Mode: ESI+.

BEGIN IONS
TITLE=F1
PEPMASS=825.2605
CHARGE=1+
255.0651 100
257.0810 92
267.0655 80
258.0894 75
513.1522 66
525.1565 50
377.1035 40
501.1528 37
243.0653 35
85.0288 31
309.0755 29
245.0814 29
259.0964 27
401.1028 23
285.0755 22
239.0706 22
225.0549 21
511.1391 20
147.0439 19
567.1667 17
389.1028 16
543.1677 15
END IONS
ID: C41H45O18+; most likely C41H44O18 as [M+H]+. No structure assigned. Observed at 4.6 min.
Peaks:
- 85.0288 = C4H5O2+
- 147.0439 = C9H7O2+
- 225.0549 = C14H9O3+
- 239.0706 = C15H11O3+
- 243.0653 = C14H11O4+
- 245.0814 = C14H13O4+
- 255.0651 = C15H11O4+
- 257.0810 = C15H13O4+
- 258.0894 = C15H14O4+•
- 259.0964 = C15H15O4+
- 267.0655 = C16H11O4+
- 285.0755 = C16H13O5+
- 309.0755 = C18H13O5+
- 377.1035 = C22H17O6+
- 389.1028 = C23H17O6+
- 401.1028 = C24H17O6+
- 501.1528 = C29H25O8+
- 511.1391 = C30H23O8+
- 525.1565 = C31H25O8+
- 543.1677 = C31H27O9+
- 567.1667 = C33H27O9+

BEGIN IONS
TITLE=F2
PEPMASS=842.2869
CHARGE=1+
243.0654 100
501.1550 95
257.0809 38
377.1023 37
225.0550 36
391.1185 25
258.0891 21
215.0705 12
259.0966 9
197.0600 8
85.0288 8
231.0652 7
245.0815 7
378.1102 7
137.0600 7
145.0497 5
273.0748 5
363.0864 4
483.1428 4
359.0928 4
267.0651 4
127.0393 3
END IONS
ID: C41H48NO18+; most likely C41H44O18 as [M+NH4]+. No structure assigned. Observed at 4.7 min.
Peaks:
- 85.0288 = C4H5O2+
- 137.0600 = C8H9O2+
- 145.0497 = C6H9O4+
- 197.0600 = C13H9O2+
- 215.0705 = C13H11O3+
- 225.0550 = C14H9O3+
- 231.0652 = C13H11O4+
- 243.0654 = C14H11O4+
- 245.0815 = C14H13O4+
- 257.0809 = C15H13O4+
- 258.0891 = C15H14O4+•
- 259.0966 = C15H15O4+
- 273.0748 = C15H13O5+
- 363.0864 = C21H15O6+
- 377.1023 = C22H17O6+
- 391.1185 = C23H19O6+
- 483.1428 = C29H23O7+
- 501.1550 = C29H25O8+
Candidates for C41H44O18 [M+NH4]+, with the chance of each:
- COc1cc(C2Oc3cc(C=Cc4cc(O)cc(OC5OC(CO)C(O)C(O)C5O)c4)ccc3OC2c2cc(O)cc(OC3OC(CO)C(O)C(O)C3O)c2)ccc1O (0.16)
- COc1cc(C2Oc3c(O)cc(C=Cc4cc(O)cc(OC5OC(CO)C(O)C(O)C5O)c4)cc3C2c2cc(O)cc(OC3OC(CO)C(O)C(O)C3O)c2)ccc1O (0.04)
- not listed (0.80)

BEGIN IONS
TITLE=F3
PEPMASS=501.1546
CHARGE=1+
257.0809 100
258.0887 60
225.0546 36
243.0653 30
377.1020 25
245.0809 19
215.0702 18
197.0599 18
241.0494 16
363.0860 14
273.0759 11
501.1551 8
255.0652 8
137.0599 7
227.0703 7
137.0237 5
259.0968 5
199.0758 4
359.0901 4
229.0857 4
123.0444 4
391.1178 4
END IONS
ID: Ion formula C29H25O8+; adduct and structure open. Possibly formed in the source. Observed at 4.7 min.
Peaks:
- 137.0237 = C7H5O3+
- 137.0599 = C8H9O2+
- 197.0599 = C13H9O2+
- 199.0758 = C13H11O2+
- 215.0702 = C13H11O3+
- 225.0546 = C14H9O3+
- 227.0703 = C14H11O3+
- 241.0494 = C14H9O4+
- 243.0653 = C14H11O4+
- 245.0809 = C14H13O4+
- 255.0652 = C15H11O4+
- 257.0809 = C15H13O4+
- 258.0887 = C15H14O4+•
- 259.0968 = C15H15O4+
- 273.0759 = C15H13O5+
- 363.0860 = C21H15O6+ (C8H10O2 lost)
- 377.1020 = C22H17O6+ (C7H8O2 lost)
- 501.1551 = C29H25O8+ (precursor)

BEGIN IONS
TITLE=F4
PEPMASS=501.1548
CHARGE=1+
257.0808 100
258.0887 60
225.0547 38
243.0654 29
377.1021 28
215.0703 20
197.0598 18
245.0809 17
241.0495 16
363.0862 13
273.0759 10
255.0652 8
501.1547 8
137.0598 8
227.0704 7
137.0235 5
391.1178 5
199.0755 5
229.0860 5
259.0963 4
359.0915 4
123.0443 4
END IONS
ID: Ion formula C29H25O8+; adduct and structure open. Possibly formed in the source. Observed at 4.7 min.
Peaks:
- 137.0235 = C7H5O3+
- 137.0598 = C8H9O2+
- 197.0598 = C13H9O2+
- 199.0755 = C13H11O2+
- 215.0703 = C13H11O3+
- 225.0547 = C14H9O3+
- 227.0704 = C14H11O3+
- 229.0860 = C14H13O3+
- 241.0495 = C14H9O4+
- 243.0654 = C14H11O4+
- 245.0809 = C14H13O4+
- 255.0652 = C15H11O4+
- 257.0808 = C15H13O4+
- 258.0887 = C15H14O4+•
- 259.0963 = C15H15O4+
- 273.0759 = C15H13O5+
- 359.0915 = C22H15O5+ (C7H10O3 lost)
- 363.0862 = C21H15O6+ (C8H10O2 lost)
- 377.1021 = C22H17O6+ (C7H8O2 lost)
- 391.1178 = C23H19O6+ (C6H6O2 lost)
- 501.1547 = C29H25O8+ (precursor)

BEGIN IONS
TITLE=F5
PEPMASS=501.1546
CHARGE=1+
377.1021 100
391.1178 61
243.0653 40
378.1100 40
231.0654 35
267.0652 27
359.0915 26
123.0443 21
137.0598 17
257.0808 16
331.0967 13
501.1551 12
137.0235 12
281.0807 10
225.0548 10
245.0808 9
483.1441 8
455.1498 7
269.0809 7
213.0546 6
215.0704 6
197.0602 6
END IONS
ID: Ion formula C29H25O8+; adduct and structure open. Possibly formed in the source. Observed at 4.7 min.
Peaks:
- 123.0443 = C7H7O2+
- 137.0235 = C7H5O3+
- 137.0598 = C8H9O2+
- 197.0602 = C13H9O2+
- 213.0546 = C13H9O3+
- 215.0704 = C13H11O3+
- 225.0548 = C14H9O3+
- 231.0654 = C13H11O4+
- 243.0653 = C14H11O4+
- 245.0808 = C14H13O4+
- 257.0808 = C15H13O4+
- 267.0652 = C16H11O4+
- 269.0809 = C16H13O4+
- 281.0807 = C17H13O4+
- 331.0967 = C21H15O4+ (C8H10O4 lost)
- 359.0915 = C22H15O5+ (C7H10O3 lost)
- 377.1021 = C22H17O6+ (C7H8O2 lost)
- 378.1100 = C22H18O6+•
- 391.1178 = C23H19O6+ (C6H6O2 lost)
- 455.1498 = C28H23O6+ (CH2O2 lost)
- 483.1441 = C29H23O7+ (H2O lost)
- 501.1551 = C29H25O8+ (precursor)

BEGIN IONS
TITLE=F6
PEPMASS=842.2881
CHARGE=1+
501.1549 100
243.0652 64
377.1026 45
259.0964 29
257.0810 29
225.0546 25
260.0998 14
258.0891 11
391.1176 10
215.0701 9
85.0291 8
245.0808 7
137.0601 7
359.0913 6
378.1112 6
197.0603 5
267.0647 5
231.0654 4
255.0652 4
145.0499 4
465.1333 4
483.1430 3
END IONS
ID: C41H48NO18+; most likely C41H44O18 as [M+NH4]+. No structure assigned. Observed at 4.6 min.
Peaks:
- 85.0291 = C4H5O2+
- 137.0601 = C8H9O2+
- 197.0603 = C13H9O2+
- 215.0701 = C13H11O3+
- 225.0546 = C14H9O3+
- 231.0654 = C13H11O4+
- 243.0652 = C14H11O4+
- 245.0808 = C14H13O4+
- 255.0652 = C15H11O4+
- 257.0810 = C15H13O4+
- 258.0891 = C15H14O4+•
- 259.0964 = C15H15O4+
- 267.0647 = C16H11O4+
- 359.0913 = C22H15O5+
- 377.1026 = C22H17O6+
- 378.1112 = C25H16NO3+
- 391.1176 = C23H19O6+
- 501.1549 = C29H25O8+
Candidates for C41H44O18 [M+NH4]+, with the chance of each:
- COc1cc(C2Oc3cc(C=Cc4cc(O)cc(OC5OC(CO)C(O)C(O)C5O)c4)ccc3OC2c2cc(O)cc(OC3OC(CO)C(O)C(O)C3O)c2)ccc1O (0.16)
- COc1cc(C2Oc3c(O)cc(C=Cc4cc(O)cc(OC5OC(CO)C(O)C(O)C5O)c4)cc3C2c2cc(O)cc(OC3OC(CO)C(O)C(O)C3O)c2)ccc1O (0.04)
- not listed (0.80)

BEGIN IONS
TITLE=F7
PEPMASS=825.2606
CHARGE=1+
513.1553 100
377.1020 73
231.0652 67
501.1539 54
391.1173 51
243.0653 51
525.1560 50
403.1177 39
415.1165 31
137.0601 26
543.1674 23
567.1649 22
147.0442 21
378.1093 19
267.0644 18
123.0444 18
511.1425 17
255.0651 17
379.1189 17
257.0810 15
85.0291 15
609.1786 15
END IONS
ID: C41H45O18+; most likely C41H44O18 as [M+H]+. No structure assigned. Observed at 4.7 min.
Peaks:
- 85.0291 = C4H5O2+
- 123.0444 = C7H7O2+
- 137.0601 = C8H9O2+
- 147.0442 = C9H7O2+
- 231.0652 = C13H11O4+
- 243.0653 = C14H11O4+
- 255.0651 = C15H11O4+
- 257.0810 = C15H13O4+
- 267.0644 = C16H11O4+
- 377.1020 = C22H17O6+
- 378.1093 = C22H18O6+•
- 379.1189 = C22H19O6+
- 391.1173 = C23H19O6+
- 403.1177 = C24H19O6+
- 415.1165 = C25H19O6+
- 501.1539 = C29H25O8+
- 511.1425 = C23H27O13+
- 513.1553 = C30H25O8+
- 525.1560 = C31H25O8+
- 543.1674 = C31H27O9+
- 567.1649 = C33H27O9+

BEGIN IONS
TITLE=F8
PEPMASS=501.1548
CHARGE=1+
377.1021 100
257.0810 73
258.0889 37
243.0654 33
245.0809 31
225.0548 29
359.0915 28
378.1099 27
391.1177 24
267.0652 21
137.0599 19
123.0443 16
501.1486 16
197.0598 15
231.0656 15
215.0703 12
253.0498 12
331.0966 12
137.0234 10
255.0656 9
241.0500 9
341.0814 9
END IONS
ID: Ion formula C29H25O8+; adduct and structure open. Possibly formed in the source. Observed at 4.6 min.
Peaks:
- 123.0443 = C7H7O2+
- 137.0234 = C7H5O3+
- 137.0599 = C8H9O2+
- 197.0598 = C13H9O2+
- 215.0703 = C13H11O3+
- 225.0548 = C14H9O3+
- 231.0656 = C13H11O4+
- 241.0500 = C14H9O4+
- 243.0654 = C14H11O4+
- 245.0809 = C14H13O4+
- 253.0498 = C15H9O4+
- 255.0656 = C15H11O4+
- 257.0810 = C15H13O4+
- 258.0889 = C15H14O4+•
- 267.0652 = C16H11O4+
- 331.0966 = C21H15O4+ (C8H10O4 lost)
- 341.0814 = C22H13O4+ (C7H12O4 lost)
- 359.0915 = C22H15O5+ (C7H10O3 lost)
- 377.1021 = C22H17O6+ (C7H8O2 lost)
- 378.1099 = C22H18O6+•
- 391.1177 = C23H19O6+ (C6H6O2 lost)

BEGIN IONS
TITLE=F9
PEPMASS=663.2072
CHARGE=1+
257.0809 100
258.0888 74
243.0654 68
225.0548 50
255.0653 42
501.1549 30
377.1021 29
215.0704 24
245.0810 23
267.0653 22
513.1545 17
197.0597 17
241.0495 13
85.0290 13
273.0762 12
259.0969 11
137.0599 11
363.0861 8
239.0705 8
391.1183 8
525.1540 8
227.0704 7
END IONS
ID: C35H35O13+; most likely C35H34O13 as [M+H]+. No structure assigned. Observed at 4.7 min.
Peaks:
- 85.0290 = C4H5O2+
- 137.0599 = C8H9O2+
- 197.0597 = C13H9O2+
- 215.0704 = C13H11O3+
- 225.0548 = C14H9O3+
- 227.0704 = C14H11O3+
- 239.0705 = C15H11O3+
- 241.0495 = C14H9O4+
- 243.0654 = C14H11O4+
- 245.0810 = C14H13O4+
- 255.0653 = C15H11O4+
- 257.0809 = C15H13O4+
- 258.0888 = C15H14O4+•
- 259.0969 = C15H15O4+
- 267.0653 = C16H11O4+
- 273.0762 = C15H13O5+
- 363.0861 = C21H15O6+
- 377.1021 = C22H17O6+
- 391.1183 = C23H19O6+
- 501.1549 = C29H25O8+ (C6H10O5 lost)
- 513.1545 = C30H25O8+ (C5H10O5 lost)
- 525.1540 = C31H25O8+ (C4H10O5 lost)

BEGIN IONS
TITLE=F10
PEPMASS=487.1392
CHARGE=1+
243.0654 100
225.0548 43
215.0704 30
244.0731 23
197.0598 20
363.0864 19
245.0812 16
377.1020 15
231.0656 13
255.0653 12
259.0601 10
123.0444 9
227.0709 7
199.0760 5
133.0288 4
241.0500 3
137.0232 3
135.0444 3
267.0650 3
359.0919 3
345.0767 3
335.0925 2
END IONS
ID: Ion formula C28H23O8+; adduct and structure open. Possibly formed in the source. Observed at 4.6 min.
Peaks:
- 123.0444 = C7H7O2+
- 133.0288 = C8H5O2+
- 197.0598 = C13H9O2+
- 199.0760 = C13H11O2+
- 215.0704 = C13H11O3+
- 225.0548 = C14H9O3+
- 227.0709 = C14H11O3+
- 231.0656 = C13H11O4+
- 243.0654 = C14H11O4+
- 244.0731 = C14H12O4+•
- 245.0812 = C14H13O4+
- 255.0653 = C15H11O4+
- 259.0601 = C14H11O5+
- 363.0864 = C21H15O6+ (C7H8O2 lost)
- 377.1020 = C22H17O6+ (C6H6O2 lost)

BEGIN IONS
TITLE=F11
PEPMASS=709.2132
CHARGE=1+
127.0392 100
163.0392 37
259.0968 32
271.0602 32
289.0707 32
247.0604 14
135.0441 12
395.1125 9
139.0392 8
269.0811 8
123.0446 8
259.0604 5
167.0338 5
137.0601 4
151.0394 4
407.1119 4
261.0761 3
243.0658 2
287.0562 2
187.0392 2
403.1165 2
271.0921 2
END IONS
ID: C36H37O15+; most likely C36H36O15 as [M+H]+. No structure assigned. Observed at 4.6 min.
Peaks:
- 123.0446 = C7H7O2+
- 127.0392 = C6H7O3+
- 135.0441 = C8H7O2+
- 137.0601 = C8H9O2+
- 139.0392 = C7H7O3+
- 163.0392 = C9H7O3+
- 167.0338 = C8H7O4+
- 247.0604 = C13H11O5+
- 259.0604 = C14H11O5+
- 259.0968 = C15H15O4+
- 269.0811 = C16H13O4+
- 271.0602 = C15H11O5+
- 289.0707 = C15H13O6+
- 395.1125 = C22H19O7+

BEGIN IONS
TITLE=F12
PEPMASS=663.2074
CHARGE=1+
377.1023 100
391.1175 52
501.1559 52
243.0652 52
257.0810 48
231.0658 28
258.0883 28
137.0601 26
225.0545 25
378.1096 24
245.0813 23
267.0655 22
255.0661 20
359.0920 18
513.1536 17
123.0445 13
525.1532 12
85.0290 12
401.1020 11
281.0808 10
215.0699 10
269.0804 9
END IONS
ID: C35H35O13+; most likely C35H34O13 as [M+H]+. No structure assigned. Observed at 4.6 min.
Peaks:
- 85.0290 = C4H5O2+
- 123.0445 = C7H7O2+
- 137.0601 = C8H9O2+
- 215.0699 = C13H11O3+
- 225.0545 = C14H9O3+
- 231.0658 = C13H11O4+
- 243.0652 = C14H11O4+
- 245.0813 = C14H13O4+
- 255.0661 = C15H11O4+
- 257.0810 = C15H13O4+
- 258.0883 = C15H14O4+•
- 267.0655 = C16H11O4+
- 269.0804 = C16H13O4+
- 281.0808 = C17H13O4+
- 359.0920 = C22H15O5+
- 377.1023 = C22H17O6+
- 378.1096 = C22H18O6+•
- 391.1175 = C23H19O6+
- 401.1020 = C24H17O6+
- 501.1559 = C29H25O8+ (C6H10O5 lost)
- 513.1536 = C30H25O8+ (C5H10O5 lost)
- 525.1532 = C31H25O8+ (C4H10O5 lost)

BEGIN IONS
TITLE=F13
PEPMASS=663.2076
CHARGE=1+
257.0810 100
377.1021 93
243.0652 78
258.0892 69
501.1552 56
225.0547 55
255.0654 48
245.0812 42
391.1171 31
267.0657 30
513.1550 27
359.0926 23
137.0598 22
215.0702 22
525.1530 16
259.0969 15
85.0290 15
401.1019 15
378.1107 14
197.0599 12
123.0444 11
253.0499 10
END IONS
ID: C35H35O13+; most likely C35H34O13 as [M+H]+. No structure assigned. Observed at 4.6 min.
Peaks:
- 85.0290 = C4H5O2+
- 123.0444 = C7H7O2+
- 137.0598 = C8H9O2+
- 197.0599 = C13H9O2+
- 215.0702 = C13H11O3+
- 225.0547 = C14H9O3+
- 243.0652 = C14H11O4+
- 245.0812 = C14H13O4+
- 253.0499 = C15H9O4+
- 255.0654 = C15H11O4+
- 257.0810 = C15H13O4+
- 258.0892 = C15H14O4+•
- 259.0969 = C15H15O4+
- 267.0657 = C16H11O4+
- 359.0926 = C22H15O5+
- 377.1021 = C22H17O6+
- 378.1107 = C22H18O6+•
- 391.1171 = C23H19O6+
- 401.1019 = C24H17O6+
- 501.1552 = C29H25O8+ (C6H10O5 lost)
- 513.1550 = C30H25O8+ (C5H10O5 lost)
- 525.1530 = C31H25O8+ (C4H10O5 lost)

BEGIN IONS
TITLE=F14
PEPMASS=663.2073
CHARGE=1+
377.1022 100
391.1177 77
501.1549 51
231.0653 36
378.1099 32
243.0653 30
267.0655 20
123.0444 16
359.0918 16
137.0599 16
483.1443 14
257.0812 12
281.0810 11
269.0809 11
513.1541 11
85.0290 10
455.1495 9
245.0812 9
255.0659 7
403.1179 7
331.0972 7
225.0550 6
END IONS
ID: C35H35O13+; most likely C35H34O13 as [M+H]+. No structure assigned. Observed at 4.7 min.
Peaks:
- 85.0290 = C4H5O2+
- 123.0444 = C7H7O2+
- 137.0599 = C8H9O2+
- 225.0550 = C14H9O3+
- 231.0653 = C13H11O4+
- 243.0653 = C14H11O4+
- 245.0812 = C14H13O4+
- 255.0659 = C15H11O4+
- 257.0812 = C15H13O4+
- 267.0655 = C16H11O4+
- 269.0809 = C16H13O4+
- 281.0810 = C17H13O4+
- 331.0972 = C21H15O4+
- 359.0918 = C22H15O5+
- 377.1022 = C22H17O6+
- 378.1099 = C22H18O6+•
- 391.1177 = C23H19O6+
- 403.1179 = C24H19O6+
- 455.1495 = C28H23O6+
- 483.1443 = C29H23O7+ (C6H12O6 lost)
- 501.1549 = C29H25O8+ (C6H10O5 lost)
- 513.1541 = C30H25O8+ (C5H10O5 lost)

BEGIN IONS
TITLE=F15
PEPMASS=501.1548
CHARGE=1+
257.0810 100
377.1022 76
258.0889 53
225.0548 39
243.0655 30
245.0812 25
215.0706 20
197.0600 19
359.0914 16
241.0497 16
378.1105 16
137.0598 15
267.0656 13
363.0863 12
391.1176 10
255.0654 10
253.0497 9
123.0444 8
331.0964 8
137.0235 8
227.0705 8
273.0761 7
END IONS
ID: Ion formula C29H25O8+; adduct and structure open. Possibly formed in the source. Observed at 4.6 min.
Peaks:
- 123.0444 = C7H7O2+
- 137.0235 = C7H5O3+
- 137.0598 = C8H9O2+
- 197.0600 = C13H9O2+
- 215.0706 = C13H11O3+
- 225.0548 = C14H9O3+
- 227.0705 = C14H11O3+
- 241.0497 = C14H9O4+
- 243.0655 = C14H11O4+
- 245.0812 = C14H13O4+
- 253.0497 = C15H9O4+
- 255.0654 = C15H11O4+
- 257.0810 = C15H13O4+
- 258.0889 = C15H14O4+•
- 267.0656 = C16H11O4+
- 273.0761 = C15H13O5+
- 331.0964 = C21H15O4+ (C8H10O4 lost)
- 359.0914 = C22H15O5+ (C7H10O3 lost)
- 363.0863 = C21H15O6+ (C8H10O2 lost)
- 377.1022 = C22H17O6+ (C7H8O2 lost)
- 378.1105 = C22H18O6+•
- 391.1176 = C23H19O6+ (C6H6O2 lost)

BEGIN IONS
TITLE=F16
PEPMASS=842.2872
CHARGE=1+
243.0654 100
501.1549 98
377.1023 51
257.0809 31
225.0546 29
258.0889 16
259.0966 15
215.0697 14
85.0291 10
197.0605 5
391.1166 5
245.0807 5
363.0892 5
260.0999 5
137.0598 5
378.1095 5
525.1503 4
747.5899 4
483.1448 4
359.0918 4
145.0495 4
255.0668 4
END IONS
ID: C41H48NO18+; most likely C41H44O18 as [M+NH4]+. No structure assigned. Observed at 4.6 min.
Peaks:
- 85.0291 = C4H5O2+
- 137.0598 = C8H9O2+
- 197.0605 = C13H9O2+
- 215.0697 = C13H11O3+
- 225.0546 = C14H9O3+
- 243.0654 = C14H11O4+
- 245.0807 = C14H13O4+
- 257.0809 = C15H13O4+
- 258.0889 = C15H14O4+•
- 259.0966 = C15H15O4+
- 377.1023 = C22H17O6+
- 391.1166 = C23H19O6+
- 483.1448 = C29H23O7+
- 501.1549 = C29H25O8+
Candidates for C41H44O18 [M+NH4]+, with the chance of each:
- COc1cc(C2Oc3cc(C=Cc4cc(O)cc(OC5OC(CO)C(O)C(O)C5O)c4)ccc3OC2c2cc(O)cc(OC3OC(CO)C(O)C(O)C3O)c2)ccc1O (0.16)
- COc1cc(C2Oc3c(O)cc(C=Cc4cc(O)cc(OC5OC(CO)C(O)C(O)C5O)c4)cc3C2c2cc(O)cc(OC3OC(CO)C(O)C(O)C3O)c2)ccc1O (0.04)
- not listed (0.80)

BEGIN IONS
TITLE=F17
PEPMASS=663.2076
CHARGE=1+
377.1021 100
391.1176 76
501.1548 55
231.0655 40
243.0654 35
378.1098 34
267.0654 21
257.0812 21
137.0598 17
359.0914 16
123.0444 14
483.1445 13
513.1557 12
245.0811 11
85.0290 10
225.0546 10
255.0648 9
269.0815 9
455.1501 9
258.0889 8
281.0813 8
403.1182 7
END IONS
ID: C35H35O13+; most likely C35H34O13 as [M+H]+. No structure assigned. Observed at 4.7 min.
Peaks:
- 85.0290 = C4H5O2+
- 123.0444 = C7H7O2+
- 137.0598 = C8H9O2+
- 225.0546 = C14H9O3+
- 231.0655 = C13H11O4+
- 243.0654 = C14H11O4+
- 245.0811 = C14H13O4+
- 255.0648 = C15H11O4+
- 257.0812 = C15H13O4+
- 267.0654 = C16H11O4+
- 269.0815 = C16H13O4+
- 281.0813 = C17H13O4+
- 359.0914 = C22H15O5+
- 377.1021 = C22H17O6+
- 378.1098 = C22H18O6+•
- 391.1176 = C23H19O6+
- 403.1182 = C24H19O6+
- 455.1501 = C28H23O6+
- 483.1445 = C29H23O7+ (C6H12O6 lost)
- 501.1548 = C29H25O8+ (C6H10O5 lost)
- 513.1557 = C30H25O8+ (C5H10O5 lost)

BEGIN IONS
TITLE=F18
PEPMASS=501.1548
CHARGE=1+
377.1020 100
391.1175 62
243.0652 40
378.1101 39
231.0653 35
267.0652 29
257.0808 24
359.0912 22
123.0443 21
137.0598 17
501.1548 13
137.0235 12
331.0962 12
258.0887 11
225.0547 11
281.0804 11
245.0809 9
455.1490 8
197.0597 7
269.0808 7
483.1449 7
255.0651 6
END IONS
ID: Ion formula C29H25O8+; adduct and structure open. Possibly formed in the source. Observed at 4.7 min.
Peaks:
- 123.0443 = C7H7O2+
- 137.0235 = C7H5O3+
- 137.0598 = C8H9O2+
- 197.0597 = C13H9O2+
- 225.0547 = C14H9O3+
- 231.0653 = C13H11O4+
- 243.0652 = C14H11O4+
- 245.0809 = C14H13O4+
- 255.0651 = C15H11O4+
- 257.0808 = C15H13O4+
- 258.0887 = C15H14O4+•
- 267.0652 = C16H11O4+
- 269.0808 = C16H13O4+
- 281.0804 = C17H13O4+
- 331.0962 = C21H15O4+ (C8H10O4 lost)
- 359.0912 = C22H15O5+ (C7H10O3 lost)
- 377.1020 = C22H17O6+ (C7H8O2 lost)
- 378.1101 = C22H18O6+•
- 391.1175 = C23H19O6+ (C6H6O2 lost)
- 455.1490 = C28H23O6+ (CH2O2 lost)
- 483.1449 = C29H23O7+ (H2O lost)
- 501.1548 = C29H25O8+ (precursor)

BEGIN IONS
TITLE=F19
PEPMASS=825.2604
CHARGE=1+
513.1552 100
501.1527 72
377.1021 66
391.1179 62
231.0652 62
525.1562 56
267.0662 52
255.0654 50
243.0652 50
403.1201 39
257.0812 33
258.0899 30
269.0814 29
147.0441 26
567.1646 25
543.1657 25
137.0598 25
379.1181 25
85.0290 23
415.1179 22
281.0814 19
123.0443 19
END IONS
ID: C41H45O18+; most likely C41H44O18 as [M+H]+. No structure assigned. Class: 2-arylbenzofuran flavonoids. Observed at 4.7 min.
Peaks:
- 85.0290 = C4H5O2+
- 123.0443 = C7H7O2+
- 137.0598 = C8H9O2+
- 147.0441 = C9H7O2+
- 231.0652 = C13H11O4+
- 243.0652 = C14H11O4+
- 255.0654 = C15H11O4+
- 257.0812 = C15H13O4+
- 258.0899 = C15H14O4+•
- 267.0662 = C16H11O4+
- 269.0814 = C16H13O4+
- 281.0814 = C17H13O4+
- 377.1021 = C22H17O6+
- 379.1181 = C22H19O6+
- 391.1179 = C23H19O6+
- 403.1201 = C24H19O6+
- 415.1179 = C25H19O6+
- 501.1527 = C29H25O8+
- 513.1552 = C30H25O8+
- 525.1562 = C31H25O8+
- 543.1657 = C31H27O9+
- 567.1646 = C33H27O9+

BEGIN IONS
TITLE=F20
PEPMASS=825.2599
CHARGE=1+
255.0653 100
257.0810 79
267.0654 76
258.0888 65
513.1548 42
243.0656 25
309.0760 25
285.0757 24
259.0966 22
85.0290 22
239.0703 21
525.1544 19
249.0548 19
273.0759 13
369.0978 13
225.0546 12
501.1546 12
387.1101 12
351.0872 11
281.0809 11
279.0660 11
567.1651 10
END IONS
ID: C41H45O18+; most likely C41H44O18 as [M+H]+. No structure assigned. Observed at 4.7 min.
Peaks:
- 85.0290 = C4H5O2+
- 225.0546 = C14H9O3+
- 239.0703 = C15H11O3+
- 243.0656 = C14H11O4+
- 249.0548 = C16H9O3+
- 255.0653 = C15H11O4+
- 257.0810 = C15H13O4+
- 258.0888 = C15H14O4+•
- 259.0966 = C15H15O4+
- 267.0654 = C16H11O4+
- 273.0759 = C15H13O5+
- 279.0660 = C17H11O4+
- 281.0809 = C17H13O4+
- 285.0757 = C16H13O5+
- 309.0760 = C18H13O5+
- 351.0872 = C20H15O6+
- 369.0978 = C20H17O7+
- 501.1546 = C29H25O8+
- 513.1548 = C30H25O8+
- 525.1544 = C31H25O8+
- 567.1651 = C33H27O9+

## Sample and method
Organism or sample type: Picea glauca
Acquired on: Orbitrap Fusion
Setting: botanical garden, adult live plants
Material: stem
Title: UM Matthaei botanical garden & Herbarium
Keywords: Plant peptides
